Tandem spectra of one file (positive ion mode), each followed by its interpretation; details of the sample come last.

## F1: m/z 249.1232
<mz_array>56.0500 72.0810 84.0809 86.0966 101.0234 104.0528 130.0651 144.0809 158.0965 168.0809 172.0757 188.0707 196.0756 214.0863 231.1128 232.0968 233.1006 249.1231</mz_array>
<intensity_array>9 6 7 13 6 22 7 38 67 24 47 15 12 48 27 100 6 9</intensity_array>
Ion formula C13H17N2O3+; adduct and structure open. Confidence 0.94. tR 1.0 min.
Assigned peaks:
  249.1231 = C13H17N2O3+ (precursor)
  232.0968 = C13H14NO3+ (loss of NH3)
  231.1128 = C13H15N2O2+ (loss of H2O)
  214.0863 = C13H12NO2+ (loss of H2O + NH3)
  196.0756 = C13H10NO+ (loss of 2 H2O + NH3)
  188.0707 = C11H10NO2+ (loss of C2H7NO)
  172.0757 = C11H10NO+ (loss of C2H7NO2)
  168.0809 = C12H10N+ (loss of CH7NO3)
  158.0965 = C11H12N+ (loss of C2H5NO3)
  144.0809 = C10H10N+
  130.0651 = C9H8N+
  101.0234 = C4H5O3+
  86.0966 = C5H12N+
  84.0809 = C5H10N+
  72.0810 = C4H10N+
  56.0500 = C3H6N+

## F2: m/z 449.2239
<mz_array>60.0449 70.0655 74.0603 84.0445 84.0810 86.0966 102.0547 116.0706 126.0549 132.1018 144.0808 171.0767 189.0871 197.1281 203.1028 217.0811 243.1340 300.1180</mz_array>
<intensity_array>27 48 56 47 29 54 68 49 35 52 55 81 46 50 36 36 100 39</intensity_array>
Ion C18H33N4O9+, likely [M+H]+ of C18H32N4O9; structure open. Confidence 0.93. tR 1.1 min.
Assigned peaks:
  300.1180 = C12H18N3O6+
  243.1340 = C11H19N2O4+
  217.0811 = C8H13N2O5+
  203.1028 = C8H15N2O4+
  197.1281 = C10H17N2O2+
  189.0871 = C7H13N2O4+
  171.0767 = C7H11N2O3+
  144.0808 = C10H10N+
  132.1018 = C6H14NO2+
  126.0549 = C6H8NO2+
  116.0706 = C5H10NO2+
  102.0547 = C4H8NO2+
  86.0966 = C5H12N+
  84.0810 = C5H10N+
  84.0445 = C4H6NO+
  74.0603 = C3H8NO+
  70.0655 = C4H8N+
  60.0449 = C2H6NO+
Ranked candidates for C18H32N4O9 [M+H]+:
  CC(C)CC(NC(=O)C(CCC(=O)O)NC(=O)C(NC(=O)C(N)CO)C(C)O)C(=O)O (in silico) 0.12
  CCC(C)C(NC(=O)C(CCC(=O)O)NC(=O)C(NC(=O)C(N)CO)C(C)O)C(=O)O (in silico) 0.03
  other 0.85

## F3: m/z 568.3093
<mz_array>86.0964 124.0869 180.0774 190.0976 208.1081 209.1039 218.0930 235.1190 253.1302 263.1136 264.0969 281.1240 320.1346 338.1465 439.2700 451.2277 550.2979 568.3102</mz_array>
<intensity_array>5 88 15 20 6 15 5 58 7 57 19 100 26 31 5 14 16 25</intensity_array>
Ion C25H42N7O8+, likely [M+H]+ of C25H41N7O8; structure open. Confidence 0.96. tR 1.4 min.
Assigned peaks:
  568.3102 = C25H42N7O8+ (precursor)
  550.2979 = C25H40N7O7+ (loss of H2O)
  338.1465 = C14H20N5O5+
  253.1302 = C11H17N4O3+
  235.1190 = C11H15N4O2+
  218.0930 = C11H12N3O2+
  209.1039 = C9H13N4O2+
  208.1081 = C10H14N3O2+
  190.0976 = C10H12N3O+
  180.0774 = C8H10N3O2+
  124.0869 = C6H10N3+
  86.0964 = C5H12N+

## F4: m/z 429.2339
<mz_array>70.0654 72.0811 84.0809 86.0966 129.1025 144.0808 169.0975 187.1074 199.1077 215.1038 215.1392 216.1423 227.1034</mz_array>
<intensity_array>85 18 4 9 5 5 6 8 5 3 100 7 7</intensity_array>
Ion C19H33N4O7+, likely [M+H]+ of C19H32N4O7; structure open. Likely class: Polypeptides. Confidence 0.99. tR 1.2 min.
Assigned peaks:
  227.1034 = C10H15N2O4+
  215.1392 = C10H19N2O3+
  199.1077 = C9H15N2O3+
  187.1074 = C8H15N2O3+
  169.0975 = C8H13N2O2+
  144.0808 = C10H10N+
  129.1025 = C6H13N2O+
  86.0966 = C5H12N+
  72.0811 = C4H10N+
  70.0654 = C4H8N+
Ranked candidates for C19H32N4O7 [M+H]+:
  CC(C)C(N)C(=O)NC(CC(=O)O)C(=O)N1CCCC1C(=O)NC(C(=O)O)C(C)C (in silico) 0.22
  other 0.78

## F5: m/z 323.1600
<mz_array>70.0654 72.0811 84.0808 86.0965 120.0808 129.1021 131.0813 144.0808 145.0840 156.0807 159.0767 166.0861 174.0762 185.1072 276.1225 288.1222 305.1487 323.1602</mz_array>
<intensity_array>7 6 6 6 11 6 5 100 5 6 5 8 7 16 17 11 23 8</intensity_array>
Ion C16H23N2O5+, likely [M+H]+ of C16H22N2O5; structure open. Confidence 0.99. tR 1.1 min.
Assigned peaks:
  323.1602 = C16H23N2O5+ (precursor)
  305.1487 = C16H21N2O4+ (loss of H2O)
  288.1222 = C16H18NO4+ (loss of H2O + NH3)
  276.1225 = C15H18NO4+ (loss of CH5NO)
  185.1072 = C12H13N2+
  174.0762 = C7H12NO4+
  166.0861 = C9H12NO2+
  159.0767 = C6H11N2O3+
  156.0807 = C11H10N+
  144.0808 = C10H10N+
  131.0813 = C5H11N2O2+
  129.1021 = C6H13N2O+
  120.0808 = C8H10N+
  86.0965 = C5H12N+
  84.0808 = C5H10N+
  72.0811 = C4H10N+
  70.0654 = C4H8N+

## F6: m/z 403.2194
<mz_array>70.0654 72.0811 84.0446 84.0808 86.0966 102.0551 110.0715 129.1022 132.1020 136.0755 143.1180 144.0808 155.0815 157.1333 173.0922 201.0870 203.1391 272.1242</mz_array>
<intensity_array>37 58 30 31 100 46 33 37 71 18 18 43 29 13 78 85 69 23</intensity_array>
Ion C17H31N4O7+, likely [M+H]+ of C17H30N4O7; structure open. Confidence 0.95. tR 1.1 min.
Assigned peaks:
  272.1242 = C11H18N3O5+
  203.1391 = C9H19N2O3+
  201.0870 = C8H13N2O4+
  173.0922 = C7H13N2O3+
  157.1333 = C8H17N2O+
  155.0815 = C7H11N2O2+
  144.0808 = C10H10N+
  143.1180 = C7H15N2O+
  136.0755 = C8H10NO+
  132.1020 = C6H14NO2+
  129.1022 = C6H13N2O+
  110.0715 = C5H8N3+
  102.0551 = C4H8NO2+
  86.0966 = C5H12N+
  84.0808 = C5H10N+
  84.0446 = C4H6NO+
  72.0811 = C4H10N+
  70.0654 = C4H8N+

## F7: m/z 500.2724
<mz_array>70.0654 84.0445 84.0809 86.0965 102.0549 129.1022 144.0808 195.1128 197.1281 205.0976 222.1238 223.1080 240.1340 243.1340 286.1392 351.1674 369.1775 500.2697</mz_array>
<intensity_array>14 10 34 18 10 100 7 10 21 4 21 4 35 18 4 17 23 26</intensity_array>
Ion formula C22H38N5O8+; adduct and structure open. Confidence 0.98. tR 1.1 min.
Assigned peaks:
  500.2697 = C22H38N5O8+ (precursor)
  369.1775 = C16H25N4O6+
  351.1674 = C16H23N4O5+
  286.1392 = C12H20N3O5+
  243.1340 = C11H19N2O4+
  240.1340 = C11H18N3O3+
  223.1080 = C11H15N2O3+
  222.1238 = C11H16N3O2+
  205.0976 = C11H13N2O2+
  197.1281 = C10H17N2O2+
  195.1128 = C10H15N2O2+
  144.0808 = C10H10N+
  129.1022 = C6H13N2O+
  102.0549 = C4H8NO2+
  86.0965 = C5H12N+
  84.0809 = C5H10N+
  84.0445 = C4H6NO+
  70.0654 = C4H8N+

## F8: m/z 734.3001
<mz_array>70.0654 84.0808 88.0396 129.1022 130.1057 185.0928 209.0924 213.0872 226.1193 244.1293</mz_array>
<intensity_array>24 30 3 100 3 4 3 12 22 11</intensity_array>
Ion formula C29H48N7O13S+; adduct and structure open. Confidence 0.95. tR 1.2 min.
Assigned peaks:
  244.1293 = C10H18N3O4+
  226.1193 = C10H16N3O3+
  213.0872 = C9H13N2O4+
  185.0928 = C8H13N2O3+
  129.1022 = C6H13N2O+
  84.0808 = C5H10N+
  70.0654 = C4H8N+

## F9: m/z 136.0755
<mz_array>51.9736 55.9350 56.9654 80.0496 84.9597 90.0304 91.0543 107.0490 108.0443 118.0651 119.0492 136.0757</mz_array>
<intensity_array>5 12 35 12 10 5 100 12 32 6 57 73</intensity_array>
Ion formula C8H10NO+; adduct and structure open. Confidence 1.00. tR 1.3 min.
Assigned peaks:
  136.0757 = C8H10NO+ (precursor)
  119.0492 = C8H7O+ (loss of NH3)
  118.0651 = C8H8N+ (loss of H2O)
  108.0443 = C6H6NO+ (loss of C2H4)
  107.0490 = C7H7O+ (loss of CH3N)
  91.0543 = C7H7+ (loss of CH3NO)
  80.0496 = C5H6N+ (loss of C3H4O)

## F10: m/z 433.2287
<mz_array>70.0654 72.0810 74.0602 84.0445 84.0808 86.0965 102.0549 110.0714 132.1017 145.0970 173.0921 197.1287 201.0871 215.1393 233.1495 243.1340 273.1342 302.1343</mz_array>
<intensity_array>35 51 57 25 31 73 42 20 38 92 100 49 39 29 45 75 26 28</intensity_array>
Ion C18H33N4O8+, likely [M+H]+ of C18H32N4O8; structure open. Confidence 0.97. tR 1.2 min.
Assigned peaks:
  302.1343 = C12H20N3O6+
  273.1342 = C13H21O6+
  243.1340 = C11H19N2O4+
  233.1495 = C10H21N2O4+
  215.1393 = C10H19N2O3+
  201.0871 = C8H13N2O4+
  197.1287 = C10H17N2O2+
  173.0921 = C7H13N2O3+
  145.0970 = C6H13N2O2+
  132.1017 = C6H14NO2+
  110.0714 = C5H8N3+
  102.0549 = C4H8NO2+
  86.0965 = C5H12N+
  84.0808 = C5H10N+
  84.0445 = C4H6NO+
  74.0602 = C3H8NO+
  72.0810 = C4H10N+
  70.0654 = C4H8N+

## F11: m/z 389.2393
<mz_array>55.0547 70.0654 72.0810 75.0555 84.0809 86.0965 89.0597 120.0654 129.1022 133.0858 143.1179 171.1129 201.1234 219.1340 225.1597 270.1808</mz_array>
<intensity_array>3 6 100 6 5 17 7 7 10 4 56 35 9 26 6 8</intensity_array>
Ion C17H33N4O6+, likely [M+H]+ of C17H32N4O6; structure open. Confidence 0.99. tR 1.3 min.
Assigned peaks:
  270.1808 = C13H24N3O3+
  225.1597 = C12H21N2O2+
  219.1340 = C9H19N2O4+
  201.1234 = C9H17N2O3+
  171.1129 = C8H15N2O2+
  143.1179 = C7H15N2O+
  133.0858 = C6H13O3+
  129.1022 = C6H13N2O+
  120.0654 = C4H10NO3+
  89.0597 = C4H9O2+
  86.0965 = C5H12N+
  84.0809 = C5H10N+
  75.0555 = C2H7N2O+
  72.0810 = C4H10N+
  70.0654 = C4H8N+
Ranked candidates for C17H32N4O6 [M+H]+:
  CCC(C)C(NC(=O)CN)C(=O)NC(C(=O)NC(C(=O)O)C(C)O)C(C)C (in silico) 0.13
  other 0.87

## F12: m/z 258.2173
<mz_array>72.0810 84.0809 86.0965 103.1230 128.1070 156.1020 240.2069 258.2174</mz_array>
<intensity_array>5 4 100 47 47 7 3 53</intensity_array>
Ion C13H28N3O2+, likely [M+H]+ of C13H27N3O2; structure open. Confidence 0.98. tR 1.1 min.
Assigned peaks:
  258.2174 = C13H28N3O2+ (precursor)
  156.1020 = C8H14NO2+
  128.1070 = C7H14NO+
  103.1230 = C5H15N2+
  86.0965 = C5H12N+
  84.0809 = C5H10N+
  72.0810 = C4H10N+
Ranked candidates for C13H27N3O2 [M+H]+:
  CC(=O)NC(CC(C)C)C(=O)NCCCCCN (in silico) 0.10
  CCC(C)C(NC(C)=O)C(=O)NCCCCCN (in silico) 0.08
  other 0.82

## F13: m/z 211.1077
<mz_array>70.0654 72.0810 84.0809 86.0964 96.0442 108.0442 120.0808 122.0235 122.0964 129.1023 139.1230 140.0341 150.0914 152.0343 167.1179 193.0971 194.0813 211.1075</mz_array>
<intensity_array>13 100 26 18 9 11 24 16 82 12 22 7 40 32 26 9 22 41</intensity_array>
Ion C10H15N2O3+, likely [M+H]+ of C10H14N2O3; structure open. Confidence 0.90. tR 1.2 min.
Assigned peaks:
  211.1075 = C10H15N2O3+ (precursor)
  194.0813 = C10H12NO3+ (loss of NH3)
  193.0971 = C10H13N2O2+ (loss of H2O)
  167.1179 = C9H15N2O+ (loss of CO2)
  152.0343 = C7H6NO3+ (loss of C3H9N)
  150.0914 = C9H12NO+ (loss of CH3NO2)
  140.0341 = C6H6NO3+ (loss of C4H9N)
  139.1230 = C8H15N2+ (loss of C2O3)
  129.1023 = C6H13N2O+ (loss of C4H2O2)
  122.0964 = C8H12N+ (loss of C2H3NO3)
  122.0235 = C6H4NO2+ (loss of C4H11NO)
  120.0808 = C8H10N+ (loss of C2H5NO3)
  108.0442 = C6H6NO+
  96.0442 = C5H6NO+
  86.0964 = C5H12N+
  84.0809 = C5H10N+
  72.0810 = C4H10N+
  70.0654 = C4H8N+
Ranked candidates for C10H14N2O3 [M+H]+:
  NCCCCn1c(C=O)ccc1C(=O)O (in silico) 0.12
  other 0.88

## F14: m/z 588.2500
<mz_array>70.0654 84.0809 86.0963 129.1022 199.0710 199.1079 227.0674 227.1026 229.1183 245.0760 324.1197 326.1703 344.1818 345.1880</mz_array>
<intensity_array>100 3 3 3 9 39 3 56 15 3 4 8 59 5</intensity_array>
Ion C24H38N5O12+, likely [M+H]+ of C24H37N5O12; structure open. Confidence 1.00. tR 1.2 min.
Assigned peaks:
  344.1818 = C15H26N3O6+
  326.1703 = C15H24N3O5+
  229.1183 = C10H17N2O4+
  227.1026 = C10H15N2O4+
  199.1079 = C9H15N2O3+
  199.0710 = C8H11N2O4+
  70.0654 = C4H8N+
Ranked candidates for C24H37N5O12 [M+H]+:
  CC(C)C(NC(=O)C(CCC(=O)O)NC(=O)C1CCCN1C(=O)C(CC(=O)O)NC(=O)C(N)CCC(=O)O)C(=O)O (in silico) 0.17
  other 0.83

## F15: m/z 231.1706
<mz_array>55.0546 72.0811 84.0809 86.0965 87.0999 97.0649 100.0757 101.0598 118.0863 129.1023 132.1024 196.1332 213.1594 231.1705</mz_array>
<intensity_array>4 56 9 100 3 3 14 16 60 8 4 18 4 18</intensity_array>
Ion C11H23N2O3+, likely [M+H]+ of C11H22N2O3; structure open. Likely class: Carboxylic acids and derivatives. Confidence 0.98. tR 1.2 min.
Assigned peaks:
  231.1705 = C11H23N2O3+ (precursor)
  213.1594 = C11H21N2O2+ (loss of H2O)
  196.1332 = C11H18NO2+ (loss of H2O + NH3)
  129.1023 = C6H13N2O+
  118.0863 = C5H12NO2+
  101.0598 = C5H9O2+
  100.0757 = C5H10NO+
  86.0965 = C5H12N+
  84.0809 = C5H10N+
  72.0811 = C4H10N+
  55.0546 = C4H7+

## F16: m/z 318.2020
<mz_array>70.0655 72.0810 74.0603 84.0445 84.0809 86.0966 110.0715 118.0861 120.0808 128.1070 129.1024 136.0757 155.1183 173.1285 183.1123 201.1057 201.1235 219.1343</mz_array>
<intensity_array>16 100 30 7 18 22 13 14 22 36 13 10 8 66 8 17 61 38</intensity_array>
Ion C14H28N3O5+, likely [M+H]+ of C14H27N3O5; structure open. Confidence 0.99. tR 1.1 min.
Assigned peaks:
  219.1343 = C9H19N2O4+ (loss of C5H9NO)
  201.1235 = C9H17N2O3+
  183.1123 = C9H15N2O2+
  173.1285 = C8H17N2O2+
  155.1183 = C8H15N2O+
  136.0757 = C8H10NO+
  129.1024 = C6H13N2O+
  128.1070 = C7H14NO+
  120.0808 = C8H10N+
  118.0861 = C5H12NO2+
  110.0715 = C5H8N3+
  86.0966 = C5H12N+
  84.0809 = C5H10N+
  84.0445 = C4H6NO+
  74.0603 = C3H8NO+
  72.0810 = C4H10N+
  70.0655 = C4H8N+
Ranked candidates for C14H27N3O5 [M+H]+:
  Val-Thr-Val, CC(C)C(N)C(=O)NC(C(=O)NC(C(=O)O)C(C)C)C(C)O 0.49
  other 0.51

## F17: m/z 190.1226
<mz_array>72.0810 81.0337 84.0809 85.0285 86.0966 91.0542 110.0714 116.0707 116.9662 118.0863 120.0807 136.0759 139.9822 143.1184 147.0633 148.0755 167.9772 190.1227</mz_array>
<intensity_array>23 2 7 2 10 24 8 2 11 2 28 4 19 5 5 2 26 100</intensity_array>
Ion formula C12H16NO+; adduct and structure open. Confidence 0.97. tR 1.0 min.
Assigned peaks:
  190.1227 = C12H16NO+ (precursor)
  148.0755 = C9H10NO+ (loss of C3H6)
  136.0759 = C8H10NO+ (loss of C4H6)
  120.0807 = C8H10N+ (loss of C4H6O)
  91.0542 = C7H7+ (loss of C5H9NO)
  86.0966 = C5H12N+
  84.0809 = C5H10N+
  81.0337 = C5H5O+
  72.0810 = C4H10N+

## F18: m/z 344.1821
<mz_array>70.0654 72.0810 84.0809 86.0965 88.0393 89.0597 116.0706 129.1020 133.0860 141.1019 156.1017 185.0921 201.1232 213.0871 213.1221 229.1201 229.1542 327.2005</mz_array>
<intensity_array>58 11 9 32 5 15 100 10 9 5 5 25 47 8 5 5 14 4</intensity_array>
Ion formula C15H26N3O6+; adduct and structure open. Likely class: Carboxylic acids and derivatives. Confidence 1.00. Possibly an in-source product of F14. tR 1.2 min.
Assigned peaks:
  229.1542 = C11H21N2O3+
  213.0871 = C9H13N2O4+
  201.1232 = C9H17N2O3+
  185.0921 = C8H13N2O3+
  156.1017 = C8H14NO2+
  141.1019 = C7H13N2O+
  133.0860 = C6H13O3+
  129.1020 = C6H13N2O+
  116.0706 = C5H10NO2+
  89.0597 = C4H9O2+
  88.0393 = C3H6NO2+
  86.0965 = C5H12N+
  84.0809 = C5H10N+
  72.0810 = C4H10N+
  70.0654 = C4H8N+

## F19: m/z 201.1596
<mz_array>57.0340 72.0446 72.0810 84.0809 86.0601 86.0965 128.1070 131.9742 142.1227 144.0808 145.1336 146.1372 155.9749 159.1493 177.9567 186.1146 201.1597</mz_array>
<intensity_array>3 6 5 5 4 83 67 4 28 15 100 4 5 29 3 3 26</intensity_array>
C10H20N2O2, [M+H]+, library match (level 2). SMILES CCC(=O)NCCCCCNC(C)=O No standard was run, so an isomer is possible. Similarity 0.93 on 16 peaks. tR 1.2 min.
Assigned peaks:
  201.1597 = C10H21N2O2+ (precursor)
  159.1493 = C8H19N2O+ (loss of C2H2O)
  145.1336 = C7H17N2O+ (*NCCCCCNC(C)=O)
  142.1227 = C8H16NO+ (*CCCCCNC(=O)CC)
  128.1070 = C7H14NO+ (loss of C3H7NO)
  86.0965 = C5H12N+
  86.0601 = C4H8NO+
  84.0809 = C5H10N+
  72.0810 = C4H10N+
  72.0446 = C3H6NO+
  57.0340 = C3H5O+

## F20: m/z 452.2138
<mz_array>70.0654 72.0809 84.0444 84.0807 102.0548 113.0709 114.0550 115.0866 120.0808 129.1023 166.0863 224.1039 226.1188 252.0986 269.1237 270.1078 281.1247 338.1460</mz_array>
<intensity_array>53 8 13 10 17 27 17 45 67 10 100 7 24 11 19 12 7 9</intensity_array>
Ion C20H30N5O7+, likely [M+H]+ of C20H29N5O7; structure open. Confidence 0.99. tR 1.3 min.
Assigned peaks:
  338.1460 = C14H20N5O5+
  281.1247 = C12H17N4O4+
  270.1078 = C11H16N3O5+
  269.1237 = C11H17N4O4+
  252.0986 = C11H14N3O4+
  226.1188 = C10H16N3O3+
  224.1039 = C10H14N3O3+
  166.0863 = C9H12NO2+
  129.1023 = C6H13N2O+
  120.0808 = C8H10N+
  115.0866 = C5H11N2O+
  114.0550 = C5H8NO2+
  113.0709 = C5H9N2O+
  102.0548 = C4H8NO2+
  84.0807 = C5H10N+
  84.0444 = C4H6NO+
  72.0809 = C4H10N+
  70.0654 = C4H8N+
Ranked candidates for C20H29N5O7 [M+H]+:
  NC(=O)NCCCC(NC(=O)C(N)CCC(=O)O)C(=O)NC(Cc1ccccc1)C(=O)O (in silico) 0.22
  other 0.78

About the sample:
Organism or sample type: Homo sapiens
Mass spectrometer: Q Exactive
Preparation in this study: Stool (about 30 mg) extracted; C18 reversed-phase LC-MS/MS, positive mode, Q Exactive; 5 µL injection.
Run details: method: C18 reversed-phase, positive mode, Q Exactive; clinical group: inflammatory bowel disease; material: feces
Data set: SEED - Hyperbaric
Keywords: stool
